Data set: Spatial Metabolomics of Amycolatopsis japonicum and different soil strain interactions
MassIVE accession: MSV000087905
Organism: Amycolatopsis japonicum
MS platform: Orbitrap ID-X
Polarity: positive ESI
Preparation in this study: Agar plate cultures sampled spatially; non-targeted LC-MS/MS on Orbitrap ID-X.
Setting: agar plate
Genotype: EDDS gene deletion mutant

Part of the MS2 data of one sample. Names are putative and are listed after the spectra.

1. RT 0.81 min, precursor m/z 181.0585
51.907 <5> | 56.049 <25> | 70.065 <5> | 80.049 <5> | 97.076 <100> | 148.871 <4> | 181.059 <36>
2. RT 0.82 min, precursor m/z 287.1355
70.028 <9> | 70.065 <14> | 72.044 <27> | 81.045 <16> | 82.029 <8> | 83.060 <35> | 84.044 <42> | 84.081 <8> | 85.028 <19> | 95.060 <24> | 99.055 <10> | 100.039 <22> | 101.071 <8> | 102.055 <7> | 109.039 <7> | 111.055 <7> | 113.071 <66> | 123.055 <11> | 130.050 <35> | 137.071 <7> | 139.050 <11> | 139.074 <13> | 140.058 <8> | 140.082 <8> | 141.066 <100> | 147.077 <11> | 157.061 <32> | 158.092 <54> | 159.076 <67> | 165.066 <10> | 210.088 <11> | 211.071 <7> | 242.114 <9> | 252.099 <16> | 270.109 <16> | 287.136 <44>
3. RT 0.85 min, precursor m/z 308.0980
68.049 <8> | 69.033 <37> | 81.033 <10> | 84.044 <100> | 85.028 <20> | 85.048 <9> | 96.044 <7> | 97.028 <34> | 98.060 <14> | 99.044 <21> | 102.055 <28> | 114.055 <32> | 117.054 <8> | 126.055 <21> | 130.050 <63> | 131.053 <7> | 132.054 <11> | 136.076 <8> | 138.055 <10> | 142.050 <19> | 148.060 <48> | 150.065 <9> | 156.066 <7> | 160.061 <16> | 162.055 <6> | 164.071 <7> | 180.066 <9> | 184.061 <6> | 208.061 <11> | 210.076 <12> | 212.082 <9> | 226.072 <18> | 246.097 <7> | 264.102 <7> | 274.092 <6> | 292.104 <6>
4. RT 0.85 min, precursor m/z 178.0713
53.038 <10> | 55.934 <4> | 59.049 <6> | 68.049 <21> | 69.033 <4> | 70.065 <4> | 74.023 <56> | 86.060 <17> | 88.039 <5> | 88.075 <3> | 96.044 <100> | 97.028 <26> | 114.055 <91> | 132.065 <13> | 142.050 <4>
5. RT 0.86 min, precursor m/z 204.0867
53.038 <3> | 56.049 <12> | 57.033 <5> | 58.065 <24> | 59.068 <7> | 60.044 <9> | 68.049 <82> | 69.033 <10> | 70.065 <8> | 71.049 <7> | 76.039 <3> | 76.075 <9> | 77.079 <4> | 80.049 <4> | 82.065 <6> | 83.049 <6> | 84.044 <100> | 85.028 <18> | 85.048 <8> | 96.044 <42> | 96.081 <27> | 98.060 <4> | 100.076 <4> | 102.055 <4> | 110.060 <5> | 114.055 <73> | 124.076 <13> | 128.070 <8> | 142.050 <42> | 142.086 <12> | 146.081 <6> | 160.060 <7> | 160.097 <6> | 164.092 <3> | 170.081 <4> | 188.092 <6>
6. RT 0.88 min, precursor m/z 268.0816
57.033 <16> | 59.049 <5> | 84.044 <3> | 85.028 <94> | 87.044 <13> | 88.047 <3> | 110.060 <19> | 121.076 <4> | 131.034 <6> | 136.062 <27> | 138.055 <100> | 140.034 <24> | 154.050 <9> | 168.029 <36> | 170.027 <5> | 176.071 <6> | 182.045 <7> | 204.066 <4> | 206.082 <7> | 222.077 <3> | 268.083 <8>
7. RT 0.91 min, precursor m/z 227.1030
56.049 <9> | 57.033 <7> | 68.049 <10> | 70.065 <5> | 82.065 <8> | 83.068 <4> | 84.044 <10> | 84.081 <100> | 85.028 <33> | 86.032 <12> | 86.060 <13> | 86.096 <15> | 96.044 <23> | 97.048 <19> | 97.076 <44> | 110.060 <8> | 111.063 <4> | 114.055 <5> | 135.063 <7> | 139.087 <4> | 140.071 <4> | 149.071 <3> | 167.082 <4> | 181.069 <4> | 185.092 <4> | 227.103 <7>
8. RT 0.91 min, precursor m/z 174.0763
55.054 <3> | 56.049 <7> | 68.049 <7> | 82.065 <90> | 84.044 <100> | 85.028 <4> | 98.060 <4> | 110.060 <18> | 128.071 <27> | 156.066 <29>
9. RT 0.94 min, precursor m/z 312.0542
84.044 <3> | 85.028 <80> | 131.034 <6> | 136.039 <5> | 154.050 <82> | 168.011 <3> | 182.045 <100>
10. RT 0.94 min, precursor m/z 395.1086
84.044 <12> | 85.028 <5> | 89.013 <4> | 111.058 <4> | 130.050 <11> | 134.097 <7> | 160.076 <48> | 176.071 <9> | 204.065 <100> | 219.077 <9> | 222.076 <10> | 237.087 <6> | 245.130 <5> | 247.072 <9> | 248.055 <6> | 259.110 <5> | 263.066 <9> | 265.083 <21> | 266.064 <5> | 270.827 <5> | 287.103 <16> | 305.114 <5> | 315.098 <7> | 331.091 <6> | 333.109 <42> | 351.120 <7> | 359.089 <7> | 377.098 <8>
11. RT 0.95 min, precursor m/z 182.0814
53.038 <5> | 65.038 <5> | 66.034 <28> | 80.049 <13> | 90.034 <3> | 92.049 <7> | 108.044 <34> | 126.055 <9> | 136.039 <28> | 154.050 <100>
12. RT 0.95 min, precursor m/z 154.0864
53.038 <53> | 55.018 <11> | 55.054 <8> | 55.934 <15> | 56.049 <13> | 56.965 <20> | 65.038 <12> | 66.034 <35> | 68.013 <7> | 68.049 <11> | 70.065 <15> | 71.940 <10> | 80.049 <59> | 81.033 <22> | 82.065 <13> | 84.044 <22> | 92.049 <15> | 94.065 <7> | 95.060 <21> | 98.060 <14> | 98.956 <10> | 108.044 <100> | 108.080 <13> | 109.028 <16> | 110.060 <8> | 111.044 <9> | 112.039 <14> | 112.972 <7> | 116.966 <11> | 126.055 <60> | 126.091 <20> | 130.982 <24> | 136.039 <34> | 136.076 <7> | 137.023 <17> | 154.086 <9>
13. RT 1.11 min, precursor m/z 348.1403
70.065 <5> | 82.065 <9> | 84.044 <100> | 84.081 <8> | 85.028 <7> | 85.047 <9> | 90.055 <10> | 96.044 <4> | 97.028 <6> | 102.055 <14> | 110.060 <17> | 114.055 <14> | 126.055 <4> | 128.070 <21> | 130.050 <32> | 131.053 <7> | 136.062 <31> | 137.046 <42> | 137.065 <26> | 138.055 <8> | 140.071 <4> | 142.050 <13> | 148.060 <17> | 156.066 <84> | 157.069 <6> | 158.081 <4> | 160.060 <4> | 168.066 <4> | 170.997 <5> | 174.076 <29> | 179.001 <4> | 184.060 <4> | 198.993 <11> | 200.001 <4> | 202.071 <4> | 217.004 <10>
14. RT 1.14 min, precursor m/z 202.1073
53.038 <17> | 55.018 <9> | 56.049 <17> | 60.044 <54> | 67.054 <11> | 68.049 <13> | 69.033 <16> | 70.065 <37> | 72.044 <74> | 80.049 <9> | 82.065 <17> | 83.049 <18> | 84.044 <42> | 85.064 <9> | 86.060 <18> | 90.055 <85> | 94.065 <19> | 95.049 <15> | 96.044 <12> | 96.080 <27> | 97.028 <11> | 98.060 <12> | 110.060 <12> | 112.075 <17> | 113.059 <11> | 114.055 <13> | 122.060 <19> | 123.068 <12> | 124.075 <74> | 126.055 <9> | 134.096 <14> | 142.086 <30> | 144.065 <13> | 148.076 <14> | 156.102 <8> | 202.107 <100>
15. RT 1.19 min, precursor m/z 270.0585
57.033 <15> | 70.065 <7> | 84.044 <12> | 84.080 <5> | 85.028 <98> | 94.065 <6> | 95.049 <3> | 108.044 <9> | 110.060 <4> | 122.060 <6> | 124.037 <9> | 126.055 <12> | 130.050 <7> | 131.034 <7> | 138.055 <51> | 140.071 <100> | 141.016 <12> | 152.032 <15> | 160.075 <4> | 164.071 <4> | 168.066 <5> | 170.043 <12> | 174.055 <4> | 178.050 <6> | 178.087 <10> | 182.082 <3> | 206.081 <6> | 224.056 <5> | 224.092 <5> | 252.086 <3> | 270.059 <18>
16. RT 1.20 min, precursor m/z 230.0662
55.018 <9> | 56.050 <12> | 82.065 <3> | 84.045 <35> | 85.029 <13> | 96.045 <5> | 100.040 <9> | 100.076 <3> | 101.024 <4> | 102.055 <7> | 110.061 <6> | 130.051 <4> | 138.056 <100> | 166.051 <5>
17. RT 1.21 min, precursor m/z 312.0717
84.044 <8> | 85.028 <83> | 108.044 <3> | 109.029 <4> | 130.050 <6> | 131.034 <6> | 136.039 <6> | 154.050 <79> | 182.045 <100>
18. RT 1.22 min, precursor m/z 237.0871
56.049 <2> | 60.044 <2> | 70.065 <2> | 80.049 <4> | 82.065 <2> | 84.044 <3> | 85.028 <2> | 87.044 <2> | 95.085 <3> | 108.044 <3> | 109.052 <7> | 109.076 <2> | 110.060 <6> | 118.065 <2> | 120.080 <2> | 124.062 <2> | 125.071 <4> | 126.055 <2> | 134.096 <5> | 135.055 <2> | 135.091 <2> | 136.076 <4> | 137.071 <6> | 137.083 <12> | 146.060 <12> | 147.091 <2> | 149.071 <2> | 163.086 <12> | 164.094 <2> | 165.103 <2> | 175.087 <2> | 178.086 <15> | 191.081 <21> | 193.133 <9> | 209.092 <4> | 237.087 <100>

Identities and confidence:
1 (181.0585): Ion formula C6H10N2NaO3+; adduct and structure open. Another ion of the same compound would help confirm this.
Annotated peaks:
  181.059 = precursor
  97.076 = C5H9N2+
  80.049 = C5H6N+
  70.065 = C4H8N+
  56.049 = C3H6N+
2 (287.1355): Likely formula C11H18N4O5 ([M+H]+, ion C11H19N4O5+). Likely class: Carboxylic acids and derivatives.
Annotated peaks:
  287.136 = precursor
  252.099 = C11H14N3O4+
  242.114 = C10H16N3O4+
  211.071 = C9H11N2O4+
  210.088 = C9H12N3O3+
  165.066 = C8H9N2O2+
  159.076 = C6H11N2O3+
  158.092 = C6H12N3O2+
  157.061 = C6H9N2O3+
  147.077 = C5H11N2O3+
  141.066 = C6H9N2O2+
  140.082 = C6H10N3O+
  139.074 = C6H9N3O+•
  139.050 = C6H7N2O2+
  137.071 = C7H9N2O+
  130.050 = C5H8NO3+
  123.055 = C6H7N2O+
  113.071 = C5H9N2O+
  111.055 = C5H7N2O+
  109.039 = C5H5N2O+
  102.055 = C4H8NO2+
  101.071 = C4H9N2O+
  100.039 = C4H6NO2+
  99.055 = C4H7N2O+
  95.060 = C5H7N2+
  85.028 = C4H5O2+
  84.081 = C5H10N+
  84.044 = C4H6NO+
  83.060 = C4H7N2+
  82.029 = C4H4NO+
  81.045 = C4H5N2+
  72.044 = C3H6NO+
  70.065 = C4H8N+
  70.028 = C3H4NO+
3 (308.0980): Ion formula C11H18NO9+; adduct and structure open. Likely class: Carboxylic acids and derivatives. (p = 0.99).
Annotated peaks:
  246.097 = C10H16NO6+
  226.072 = C10H12NO5+
  210.076 = C10H12NO4+
  208.061 = C10H10NO4+
  184.061 = C8H10NO4+
  180.066 = C9H10NO3+
  164.071 = C9H10NO2+
  162.055 = C9H8NO2+
  160.061 = C6H10NO4+
  156.066 = C7H10NO3+
  148.060 = C5H10NO4+
  142.050 = C6H8NO3+
  138.055 = C7H8NO2+
  136.076 = C8H10NO+
  130.050 = C5H8NO3+
  126.055 = C6H8NO2+
  117.054 = C5H9O3+
  114.055 = C5H8NO2+
  102.055 = C4H8NO2+
  99.044 = C5H7O2+
  98.060 = C5H8NO+
  97.028 = C5H5O2+
  96.044 = C5H6NO+
  85.028 = C4H5O2+
  84.044 = C4H6NO+
  81.033 = C5H5O+
  69.033 = C4H5O+
  68.049 = C4H6N+
4 (178.0713): Ion formula C6H12NO5+; adduct and structure open. Likely class: Carboxylic acids and derivatives. (p = 1.00).
Annotated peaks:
  142.050 = C6H8NO3+
  132.065 = C5H10NO3+
  114.055 = C5H8NO2+
  97.028 = C5H5O2+
  96.044 = C5H6NO+
  88.039 = C3H6NO2+
  86.060 = C4H8NO+
  74.023 = C2H4NO2+
  69.033 = C4H5O+
  68.049 = C4H6N+
  59.049 = C3H7O+
  53.038 = C4H5+
5 (204.0867): Ion formula C8H14NO5+; adduct and structure open. (p = 1.00).
Annotated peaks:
  160.097 = C7H14NO3+
  160.060 = C6H10NO4+
  146.081 = C6H12NO3+
  142.086 = C7H12NO2+
  142.050 = C6H8NO3+
  128.070 = C6H10NO2+
  124.076 = C7H10NO+
  114.055 = C5H8NO2+
  110.060 = C6H8NO+
  96.081 = C6H10N+
  96.044 = C5H6NO+
  85.028 = C4H5O2+
  84.044 = C4H6NO+
  83.049 = C5H7O+
  82.065 = C5H8N+
  76.075 = C3H10NO+
  71.049 = C4H7O+
  70.065 = C4H8N+
  69.033 = C4H5O+
  68.049 = C4H6N+
  60.044 = C2H6NO+
  58.065 = C3H8N+
  57.033 = C3H5O+
  56.049 = C3H6N+
6 (268.0816): Ion formula probably C12H14NO6+. (p = 0.58).
Annotated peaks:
  268.083 = precursor
  206.082 = C11H12NO3+
  182.045 = C8H8NO4+
  176.071 = C10H10NO2+
  168.029 = C7H6NO4+
  154.050 = C7H8NO3+
  140.034 = C6H6NO3+
  138.055 = C7H8NO2+
  131.034 = C5H7O4+
  110.060 = C6H8NO+
  87.044 = C4H7O2+
  85.028 = C4H5O2+
  59.049 = C3H7O+
  57.033 = C3H5O+
7 (227.1030): Ion formula C10H15N2O4+; adduct and structure open. (p = 0.99).
Annotated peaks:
  227.103 = precursor
  185.092 = C8H13N2O3+
  114.055 = C5H8NO2+
  110.060 = C6H8NO+
  97.076 = C5H9N2+
  96.044 = C5H6NO+
  86.096 = C5H12N+
  86.060 = C4H8NO+
  85.028 = C4H5O2+
  84.081 = C5H10N+
  84.044 = C4H6NO+
  82.065 = C5H8N+
  70.065 = C4H8N+
  68.049 = C4H6N+
  57.033 = C3H5O+
  56.049 = C3H6N+
8 (174.0763): Ion formula C7H12NO4+; adduct and structure open. Likely class: Carboxylic acids and derivatives. Possibly formed in the source.
Annotated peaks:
  156.066 = C7H10NO3+
  128.071 = C6H10NO2+
  110.060 = C6H8NO+
  84.044 = C4H6NO+
  82.065 = C5H8N+
  68.049 = C4H6N+
  56.049 = C3H6N+
9 (312.0542): Formula C13H13NO6S ([M+H]+), rings plus double bonds: 8. No structure assigned.
Annotated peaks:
  182.045 = C8H8NO4+
  154.050 = C7H8NO3+
  136.039 = C7H6NO2+
  131.034 = C5H7O4+
  85.028 = C4H5O2+
10 (395.1086): Formula only (level 4): ion C17H19N2O9+; adduct uncertain.
Annotated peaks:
  377.098 = C17H17N2O8+
  333.109 = C16H17N2O6+
  315.098 = C16H15N2O5+
  305.114 = C15H17N2O5+
  287.103 = C15H15N2O4+
  265.083 = C12H13N2O5+
  263.066 = C12H11N2O5+
  248.055 = C12H10NO5+
  247.072 = C12H11N2O4+
  237.087 = C11H13N2O4+
  222.076 = C11H12NO4+
  219.077 = C11H11N2O3+
  204.065 = C11H10NO3+
  176.071 = C10H10NO2+
  160.076 = C10H10NO+
  134.097 = C9H12N+
  130.050 = C5H8NO3+
  85.028 = C4H5O2+
  84.044 = C4H6NO+
11 (182.0814): Ion formula C9H12NO3+; adduct and structure open. Likely class: Pyridines and derivatives. (p = 1.00).
Annotated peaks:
  154.050 = C7H8NO3+
  136.039 = C7H6NO2+
  126.055 = C6H8NO2+
  108.044 = C6H6NO+
  92.049 = C6H6N+
  80.049 = C5H6N+
  66.034 = C4H4N+
  65.038 = C5H5+
  53.038 = C4H5+
12 (154.0864): Ion formula C8H12NO2+; adduct and structure open.
Annotated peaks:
  154.086 = precursor
  136.076 = C8H10NO+
  126.091 = C7H12NO+
  126.055 = C6H8NO2+
  112.039 = C5H6NO2+
  111.044 = C6H7O2+
  110.060 = C6H8NO+
  109.028 = C6H5O2+
  108.080 = C7H10N+
  108.044 = C6H6NO+
  98.060 = C5H8NO+
  94.065 = C6H8N+
  92.049 = C6H6N+
  84.044 = C4H6NO+
  82.065 = C5H8N+
  81.033 = C5H5O+
  80.049 = C5H6N+
  70.065 = C4H8N+
  68.049 = C4H6N+
  68.013 = C3H2NO+
  66.034 = C4H4N+
  65.038 = C5H5+
  56.049 = C3H6N+
  55.054 = C4H7+
  55.018 = C3H3O+
  53.038 = C4H5+
13 (348.1403): Likely formula C13H21N3O8 ([M+H]+, ion C13H22N3O8+). (p = 0.91).
Annotated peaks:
  174.076 = C7H12NO4+
  160.060 = C6H10NO4+
  156.066 = C7H10NO3+
  148.060 = C5H10NO4+
  142.050 = C6H8NO3+
  138.055 = C7H8NO2+
  130.050 = C5H8NO3+
  128.070 = C6H10NO2+
  126.055 = C6H8NO2+
  114.055 = C5H8NO2+
  110.060 = C6H8NO+
  102.055 = C4H8NO2+
  97.028 = C5H5O2+
  90.055 = C3H8NO2+
  85.028 = C4H5O2+
  84.081 = C5H10N+
  84.044 = C4H6NO+
  82.065 = C5H8N+
  70.065 = C4H8N+
14 (202.1073): Ion formula C9H16NO4+; adduct and structure open.
Annotated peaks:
  202.107 = precursor
  156.102 = C8H14NO2+
  148.076 = C9H10NO+
  144.065 = C6H10NO3+
  142.086 = C7H12NO2+
  126.055 = C6H8NO2+
  124.075 = C7H10NO+
  123.068 = C7H9NO+•
  122.060 = C7H8NO+
  114.055 = C5H8NO2+
  113.059 = C6H9O2+
  112.075 = C6H10NO+
  110.060 = C6H8NO+
  98.060 = C5H8NO+
  97.028 = C5H5O2+
  96.080 = C6H10N+
  96.044 = C5H6NO+
  95.049 = C6H7O+
  94.065 = C6H8N+
  90.055 = C3H8NO2+
  86.060 = C4H8NO+
  85.064 = C5H9O+
  84.044 = C4H6NO+
  83.049 = C5H7O+
  82.065 = C5H8N+
  80.049 = C5H6N+
  72.044 = C3H6NO+
  70.065 = C4H8N+
  69.033 = C4H5O+
  68.049 = C4H6N+
  67.054 = C5H7+
  60.044 = C2H6NO+
  56.049 = C3H6N+
  55.018 = C3H3O+
  53.038 = C4H5+
15 (270.0585): Ion formula C9H13NNaO7+; adduct and structure open. Another ion of the same compound would help confirm this.
Annotated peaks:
  270.059 = precursor
  178.050 = C9H8NO3+
  170.043 = C5H9NNaO4+
  168.066 = C8H10NO3+
  152.032 = C5H7NNaO3+
  141.016 = C4H6NaO4+
  140.071 = C7H10NO2+
  138.055 = C7H8NO2+
  131.034 = C5H7O4+
  130.050 = C5H8NO3+
  126.055 = C6H8NO2+
  124.037 = C4H7NNaO2+
  122.060 = C7H8NO+
  108.044 = C6H6NO+
  94.065 = C6H8N+
  85.028 = C4H5O2+
  84.080 = C5H10N+
  84.044 = C4H6NO+
  70.065 = C4H8N+
  57.033 = C3H5O+
16 (230.0662): Ion formula C9H12NO6+; adduct and structure open. Likely class: Carboxylic acids and derivatives. (p = 1.00).
Annotated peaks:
  138.056 = C7H8NO2+
  110.061 = C6H8NO+
  102.055 = C4H8NO2+
  101.024 = C4H5O3+
  100.040 = C4H6NO2+
  96.045 = C5H6NO+
  85.029 = C4H5O2+
  84.045 = C4H6NO+
  56.050 = C3H6N+
  55.018 = C3H3O+
17 (312.0717): Ion formula probably C13H14NO8+. (p = 0.83).
Annotated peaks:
  182.045 = C8H8NO4+
  154.050 = C7H8NO3+
  136.039 = C7H6NO2+
  131.034 = C5H7O4+
  130.050 = C5H8NO3+
  109.029 = C6H5O2+
  85.028 = C4H5O2+
  84.044 = C4H6NO+
18 (237.0871): Likely formula C11H12N2O4 ([M+H]+, ion C11H13N2O4+). Likely class: Carboxylic acids and derivatives. (p = 0.83).
Annotated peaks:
  237.087 = precursor
  209.092 = C10H13N2O3+
  191.081 = C10H11N2O2+
  178.086 = C10H12NO2+
  175.087 = C10H11N2O+
  165.103 = C9H13N2O+
  164.094 = C9H12N2O+•
  163.086 = C9H11N2O+
  149.071 = C8H9N2O+
  147.091 = C9H11N2+
  146.060 = C9H8NO+
  137.083 = C8H11NO+•
  137.071 = C7H9N2O+
  136.076 = C8H10NO+
  135.091 = C8H11N2+
  135.055 = C7H7N2O+
  134.096 = C9H12N+
  126.055 = C6H8NO2+
  125.071 = C6H9N2O+
  124.062 = C6H8N2O+•
  120.080 = C8H10N+
  118.065 = C8H8N+
  110.060 = C6H8NO+
  109.076 = C6H9N2+
  109.052 = C6H7NO+•
  108.044 = C6H6NO+
  95.085 = C7H11+
  87.044 = C4H7O2+
  85.028 = C4H5O2+
  84.044 = C4H6NO+
  82.065 = C5H8N+
  80.049 = C5H6N+
  70.065 = C4H8N+
  60.044 = C2H6NO+
  56.049 = C3H6N+
